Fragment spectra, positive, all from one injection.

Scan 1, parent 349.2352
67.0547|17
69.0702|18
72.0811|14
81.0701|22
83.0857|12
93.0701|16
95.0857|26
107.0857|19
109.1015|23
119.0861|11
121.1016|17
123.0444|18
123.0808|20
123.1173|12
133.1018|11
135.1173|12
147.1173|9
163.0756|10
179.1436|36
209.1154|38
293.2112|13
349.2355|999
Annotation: Ion formula C19H34NaO4+; adduct and structure open. Another ion of the same compound would help confirm this. Confidence 0.93. It comes off at 315 s.

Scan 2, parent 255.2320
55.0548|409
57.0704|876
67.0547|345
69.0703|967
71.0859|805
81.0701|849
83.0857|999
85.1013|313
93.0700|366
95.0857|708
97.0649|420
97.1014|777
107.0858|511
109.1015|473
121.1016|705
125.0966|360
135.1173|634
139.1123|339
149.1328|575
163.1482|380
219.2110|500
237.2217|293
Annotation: FA 16:1, C16H30O2, [M+H]+ (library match). It comes off at 307 s.

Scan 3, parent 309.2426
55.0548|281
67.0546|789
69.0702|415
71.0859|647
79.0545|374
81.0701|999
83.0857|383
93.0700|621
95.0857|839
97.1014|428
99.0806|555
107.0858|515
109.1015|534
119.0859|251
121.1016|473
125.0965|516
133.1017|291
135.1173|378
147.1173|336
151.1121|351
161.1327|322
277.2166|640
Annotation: Ion formula C19H33O3+; adduct and structure open. Confidence 1.00. It comes off at 313 s.

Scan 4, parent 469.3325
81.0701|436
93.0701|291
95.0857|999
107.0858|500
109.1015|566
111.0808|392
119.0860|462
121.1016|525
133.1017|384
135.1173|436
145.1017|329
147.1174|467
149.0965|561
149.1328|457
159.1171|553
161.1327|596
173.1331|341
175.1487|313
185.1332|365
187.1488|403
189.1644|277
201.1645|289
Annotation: Ion formula C30H45O4+; adduct and structure open. Class: Prenol lipids. Confidence 1.00. It comes off at 280 s.

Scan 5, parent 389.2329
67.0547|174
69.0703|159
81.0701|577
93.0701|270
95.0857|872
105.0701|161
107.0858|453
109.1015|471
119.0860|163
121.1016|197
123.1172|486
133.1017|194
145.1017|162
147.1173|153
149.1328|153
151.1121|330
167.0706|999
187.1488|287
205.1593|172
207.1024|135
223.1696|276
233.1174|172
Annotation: Ion formula C23H33O5+; adduct and structure open. Confidence 0.91. It comes off at 304 s.

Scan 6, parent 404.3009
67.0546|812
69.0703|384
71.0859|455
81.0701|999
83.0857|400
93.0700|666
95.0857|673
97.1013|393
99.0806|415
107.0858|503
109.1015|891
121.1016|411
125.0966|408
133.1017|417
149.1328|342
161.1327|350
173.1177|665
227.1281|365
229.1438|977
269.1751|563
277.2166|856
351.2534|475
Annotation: Ion C21H42NO6+, likely [M+NH4]+ of C21H38O6; structure open. Confidence 0.97. It comes off at 273 s.

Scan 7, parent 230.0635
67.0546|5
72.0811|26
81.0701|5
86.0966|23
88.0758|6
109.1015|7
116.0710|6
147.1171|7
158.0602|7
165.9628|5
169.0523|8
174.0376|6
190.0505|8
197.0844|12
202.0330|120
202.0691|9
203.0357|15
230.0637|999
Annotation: Ion C13H12NOS+, likely [M+H]+ of C13H11NOS; structure open. Confidence 0.87. It comes off at 275 s.
Ranked candidates for C13H11NOS [M+H]+: CCN1C(=O)c2cccc3c(S)ccc1c23 (in silico): 0.20; something else: 0.80

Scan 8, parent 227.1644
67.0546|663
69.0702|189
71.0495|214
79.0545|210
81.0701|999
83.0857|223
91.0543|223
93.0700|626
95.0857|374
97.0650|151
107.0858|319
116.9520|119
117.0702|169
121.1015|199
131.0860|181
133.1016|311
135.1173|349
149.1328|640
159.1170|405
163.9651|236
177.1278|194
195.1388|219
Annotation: Ion C13H23O3+, likely [M+H]+ of C13H22O3; structure open. Confidence 0.76. It comes off at 266 s.

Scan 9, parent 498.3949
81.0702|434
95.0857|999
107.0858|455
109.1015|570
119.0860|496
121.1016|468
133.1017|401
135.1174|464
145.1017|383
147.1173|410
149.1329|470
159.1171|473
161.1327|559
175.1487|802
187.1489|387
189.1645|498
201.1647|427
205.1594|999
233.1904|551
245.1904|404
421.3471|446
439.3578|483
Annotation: Ion formula C32H52NO3+; adduct and structure open. Confidence 0.97. It comes off at 289 s.

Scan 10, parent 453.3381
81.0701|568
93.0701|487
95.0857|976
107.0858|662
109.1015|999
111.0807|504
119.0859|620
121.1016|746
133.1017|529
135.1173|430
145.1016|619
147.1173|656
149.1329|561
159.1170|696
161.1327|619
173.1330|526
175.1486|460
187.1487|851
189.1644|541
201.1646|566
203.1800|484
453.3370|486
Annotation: Ion formula C30H45O3+; adduct and structure open. Confidence 1.00. It comes off at 274 s.

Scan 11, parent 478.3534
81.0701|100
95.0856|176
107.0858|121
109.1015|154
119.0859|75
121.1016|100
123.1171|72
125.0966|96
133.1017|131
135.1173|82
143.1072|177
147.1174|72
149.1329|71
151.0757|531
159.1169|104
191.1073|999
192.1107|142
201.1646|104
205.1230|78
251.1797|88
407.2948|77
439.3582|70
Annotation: Ion C28H48NO5+, likely [M+NH4]+ of C28H44O5; structure open. Class: Prenol lipids. Confidence 0.98. It comes off at 287 s.

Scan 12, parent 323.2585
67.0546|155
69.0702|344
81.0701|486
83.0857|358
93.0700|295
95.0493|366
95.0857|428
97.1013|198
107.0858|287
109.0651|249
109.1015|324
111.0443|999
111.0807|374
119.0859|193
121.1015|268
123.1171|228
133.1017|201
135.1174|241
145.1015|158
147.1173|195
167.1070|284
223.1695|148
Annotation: Ion C20H35O3+, likely [M+H]+ of C20H34O3; structure open. Confidence 0.77. It comes off at 259 s.

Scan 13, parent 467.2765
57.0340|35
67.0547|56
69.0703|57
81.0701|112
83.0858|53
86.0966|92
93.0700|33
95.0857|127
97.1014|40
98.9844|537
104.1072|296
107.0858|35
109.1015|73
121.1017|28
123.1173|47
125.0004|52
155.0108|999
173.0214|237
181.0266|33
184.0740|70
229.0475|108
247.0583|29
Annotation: Ion formula C22H44O8P+; adduct and structure open. Confidence 0.99. It comes off at 306 s.

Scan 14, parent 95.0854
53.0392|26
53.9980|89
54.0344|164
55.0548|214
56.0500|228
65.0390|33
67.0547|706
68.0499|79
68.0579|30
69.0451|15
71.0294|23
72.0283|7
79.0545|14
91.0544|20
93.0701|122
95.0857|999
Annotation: Ion formula C7H11+; adduct and structure open. Confidence 0.95. It comes off at 277 s.

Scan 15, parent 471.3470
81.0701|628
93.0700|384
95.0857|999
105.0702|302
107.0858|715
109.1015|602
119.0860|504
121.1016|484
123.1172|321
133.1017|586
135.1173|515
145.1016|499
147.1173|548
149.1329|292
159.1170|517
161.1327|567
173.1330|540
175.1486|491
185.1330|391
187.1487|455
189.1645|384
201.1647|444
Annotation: Ion formula C30H47O4+; adduct and structure open. Confidence 1.00. It comes off at 270 s.

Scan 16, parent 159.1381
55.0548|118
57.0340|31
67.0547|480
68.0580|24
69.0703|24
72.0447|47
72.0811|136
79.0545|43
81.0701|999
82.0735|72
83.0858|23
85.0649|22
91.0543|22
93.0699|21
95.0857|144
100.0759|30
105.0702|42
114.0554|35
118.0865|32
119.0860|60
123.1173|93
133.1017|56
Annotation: Ion C9H19O2+, likely [M+H]+ of C9H18O2; structure open. Confidence 0.91. It comes off at 278 s.

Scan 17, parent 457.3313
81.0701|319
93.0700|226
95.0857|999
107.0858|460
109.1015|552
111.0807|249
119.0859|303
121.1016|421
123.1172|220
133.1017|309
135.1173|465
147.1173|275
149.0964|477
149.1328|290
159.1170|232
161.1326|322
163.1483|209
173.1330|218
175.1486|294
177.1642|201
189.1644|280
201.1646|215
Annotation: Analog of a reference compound (CC(=CCCC(C)C1CCC2(C)C3=CCC4C(C)(C)C(=O)CCC4(C)C3CCC12C)C(=O)O); mass difference +1.9793, +O -CH2. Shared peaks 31, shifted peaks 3. Formula C29H44O4, [M+H]+. The formula is firmer than the structure. It comes off at 305 s.

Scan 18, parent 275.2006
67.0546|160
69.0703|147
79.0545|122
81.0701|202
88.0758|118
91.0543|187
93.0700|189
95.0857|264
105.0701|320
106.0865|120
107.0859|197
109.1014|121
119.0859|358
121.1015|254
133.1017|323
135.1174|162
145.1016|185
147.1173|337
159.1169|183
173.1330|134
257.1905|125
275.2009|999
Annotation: Level 4: C18H27O2+. It comes off at 271 s.

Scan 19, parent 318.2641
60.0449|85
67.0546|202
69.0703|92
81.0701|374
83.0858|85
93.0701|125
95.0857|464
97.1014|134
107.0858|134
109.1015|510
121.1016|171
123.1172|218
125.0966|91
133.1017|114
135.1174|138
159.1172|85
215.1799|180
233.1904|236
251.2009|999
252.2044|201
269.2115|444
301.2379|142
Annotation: Ion formula C17H36NO4+; adduct and structure open. Confidence 0.98. It comes off at 288 s.

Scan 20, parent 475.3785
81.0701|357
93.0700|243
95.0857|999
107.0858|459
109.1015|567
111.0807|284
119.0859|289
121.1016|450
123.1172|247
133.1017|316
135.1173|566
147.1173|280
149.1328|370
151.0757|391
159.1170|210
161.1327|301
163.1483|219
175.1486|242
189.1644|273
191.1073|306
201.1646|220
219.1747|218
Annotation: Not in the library, but it fragments like Uvaol (CC1CCC2(CO)CCC3(C)C(=CCC4C5(C)CCC(O)C(C)(C)C5CCC43C)C2C1C) offset by +31.9898 = +O2. (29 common, 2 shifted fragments) Likely C30H50O4, observed as [M+H]+. Likely change: two more oxygens. The link is tentative. It comes off at 306 s.

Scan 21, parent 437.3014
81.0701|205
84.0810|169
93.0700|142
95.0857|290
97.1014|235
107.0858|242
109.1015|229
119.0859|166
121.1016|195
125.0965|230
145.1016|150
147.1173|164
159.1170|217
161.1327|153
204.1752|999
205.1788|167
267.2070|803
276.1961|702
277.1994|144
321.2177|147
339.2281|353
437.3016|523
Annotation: Best ion formula, uncertain: C24H41N2O5+. Confidence 0.64. It comes off at 256 s.

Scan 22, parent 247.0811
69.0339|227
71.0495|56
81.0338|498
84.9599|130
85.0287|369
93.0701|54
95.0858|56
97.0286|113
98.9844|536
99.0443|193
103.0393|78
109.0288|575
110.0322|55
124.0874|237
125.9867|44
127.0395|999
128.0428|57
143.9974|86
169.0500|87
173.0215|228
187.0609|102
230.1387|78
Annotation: Ion formula C10H15O7+; adduct and structure open. Confidence 1.00. It comes off at 284 s.
Ranked candidates: CC(=O)OC1C2COC(O2)C(OC(C)=O)C1O as [M+H]+: 0.09; cellulose acetate, CC(=O)OCC1OC(O)C(OC(C)=O)C(O)C1O as [M+H-H2O]+: 0.05; CC(=O)OC1C2OCC(O2)C(O)C1OC(C)=O as [M+H]+: 0.04; CC(=O)OCC1OC(O)(COC(C)=O)C(O)C1O as [M+H-H2O]+: 0.04; something else: 0.78

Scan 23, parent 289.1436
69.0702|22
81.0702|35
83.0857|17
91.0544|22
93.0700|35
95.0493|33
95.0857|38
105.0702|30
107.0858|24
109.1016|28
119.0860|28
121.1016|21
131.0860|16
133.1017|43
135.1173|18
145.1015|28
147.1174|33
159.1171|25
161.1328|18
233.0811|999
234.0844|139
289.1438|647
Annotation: Ion C17H21O4+, likely [M+H]+ of C17H20O4; structure open. Confidence 0.96. It comes off at 309 s.

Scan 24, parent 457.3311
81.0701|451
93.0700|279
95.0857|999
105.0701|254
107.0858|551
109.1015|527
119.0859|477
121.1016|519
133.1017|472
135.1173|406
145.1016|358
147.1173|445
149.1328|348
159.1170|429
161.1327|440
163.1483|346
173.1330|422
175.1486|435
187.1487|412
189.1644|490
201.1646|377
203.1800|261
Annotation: Ion formula C29H45O4+; adduct and structure open. Confidence 1.00. It comes off at 257 s.

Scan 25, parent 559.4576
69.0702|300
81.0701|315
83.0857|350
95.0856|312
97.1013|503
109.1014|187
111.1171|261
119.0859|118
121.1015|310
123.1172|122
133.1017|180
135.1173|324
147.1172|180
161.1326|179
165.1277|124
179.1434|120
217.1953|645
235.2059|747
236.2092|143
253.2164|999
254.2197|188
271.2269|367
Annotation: Ion formula C32H63O7+; adduct and structure open. Confidence 0.95. It comes off at 313 s.

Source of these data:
Species: Mus musculus
MS platform: Q-Exactive
Sample metadata: material: feces
Dataset: assorted dataset
Repository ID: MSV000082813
